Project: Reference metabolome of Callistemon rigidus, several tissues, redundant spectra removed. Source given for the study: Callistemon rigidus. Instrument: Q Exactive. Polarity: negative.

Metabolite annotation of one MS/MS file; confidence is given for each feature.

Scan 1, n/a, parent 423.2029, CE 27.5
50-100% | 241.1446 [C13H21O4-], 405.1918 [C22H29O7- loss of H2O]
20-50% | 111.0453 [C6H7O2-], 125.0609 [C7H9O2-], 379.2130 [C21H31O6- loss of CO2]
5-20% | 57.0345 [C3H5O-], 73.0295 [C3H5O2-], 85.0296 [C4H5O2-], 85.0659 [C5H9O-], 87.0452 [C4H7O2-], 99.0816 [C6H11O-], 109.0661 [C7H9O-], 137.0976 [C9H13O-], 139.0768 [C8H11O2-], 151.0400 [C8H7O3-], 155.1076 [C9H15O2-], 179.0714 [C10H11O3-], 179.1443 [C12H19O-], 193.0878 [C11H13O3-], 195.0663 [C10H11O4-], 222.0907 [C12H14O4-•], 380.2172, 406.1993
0-5% | 83.0503, 101.0611, 113.0610, 115.0770, 124.0170, 155.0718, 226.0851, 237.1143 [C13H17O4-], 242.1484, 249.1862 [C16H25O2-], 351.2200, 361.2035, 377.1990
What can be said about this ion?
C22H31O8-; most likely C22H32O8 as [M-H]-. No structure assigned. (p = 0.94)

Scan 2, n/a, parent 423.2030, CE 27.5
50-100% | 423.2036 [C22H31O8- precursor]
20-50% | 192.0794 [C11H12O3-•]
5-20% | 111.0453 [C6H7O2-], 165.0558 [C9H9O3-], 171.0664 [C8H11O4-], 179.0716 [C10H11O3-], 208.0741 [C11H12O4-•], 212.0689 [C10H12O5-•], 347.1871 [C20H27O5- loss of C2H4O3], 363.1816 [C20H27O6- loss of C2H4O2]
0-5% | 75.0087 [C2H3O3-], 87.0451 [C4H7O2-], 95.0504 [C6H7O-], 101.0610 [C5H9O2-], 105.0347 [C7H5O-], 108.0219, 109.0296 [C6H5O2-], 122.0373 [C7H6O2-•], 123.0451 [C7H7O2-], 125.0246 [C6H5O3-], 125.0608 [C7H9O2-], 127.0766 [C7H11O2-], 135.0818 [C9H11O-], 137.0611 [C8H9O2-], 140.0483 [C7H8O3-•], 169.0875 [C9H13O3-], 191.0722 [C11H11O3-], 193.0511 [C10H9O4-], 193.0846, 195.0664 [C10H11O4-], 199.0617 [C9H11O5-], 209.0813 [C11H13O4-], 215.1447 [C15H19O-], 305.1410 [C17H21O5-], 364.1863, 391.1778 [C21H27O7- loss of CH4O]
Which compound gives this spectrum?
The ion is C22H31O8-. (p = 0.99)

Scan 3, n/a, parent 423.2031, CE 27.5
50-100% | 423.2031 [C22H31O8- precursor]
20-50% | 192.0794 [C11H12O3-•]
5-20% | 111.0452 [C6H7O2-], 165.0555 [C9H9O3-], 179.0715 [C10H11O3-], 208.0742 [C11H12O4-•], 212.0687 [C10H12O5-•], 347.1854, 363.1820 [C20H27O6- loss of C2H4O2]
0-5% | 57.0344 [C3H5O-], 75.0089 [C2H3O3-], 87.0452 [C4H7O2-], 95.0505 [C6H7O-], 96.9602, 99.0088 [C4H3O3-], 105.0349 [C7H5O-], 108.0219 [C6H4O2-•], 122.0376 [C7H6O2-•], 123.0453 [C7H7O2-], 125.0246 [C6H5O3-], 125.0609 [C7H9O2-], 135.0819 [C9H11O-], 137.0605 [C8H9O2-], 139.0403 [C7H7O3-], 140.0481 [C7H8O3-•], 171.0665 [C8H11O4-], 191.0716 [C11H11O3-], 193.0847, 195.0663 [C10H11O4-], 199.0617 [C9H11O5-], 209.0804, 250.0839, 319.1927 [C19H27O4-], 364.1865, 373.1664 [C21H25O6- loss of CH6O2], 391.1754 [C21H27O7- loss of CH4O]
What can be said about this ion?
The ion is C22H31O8-. (p = 0.99)
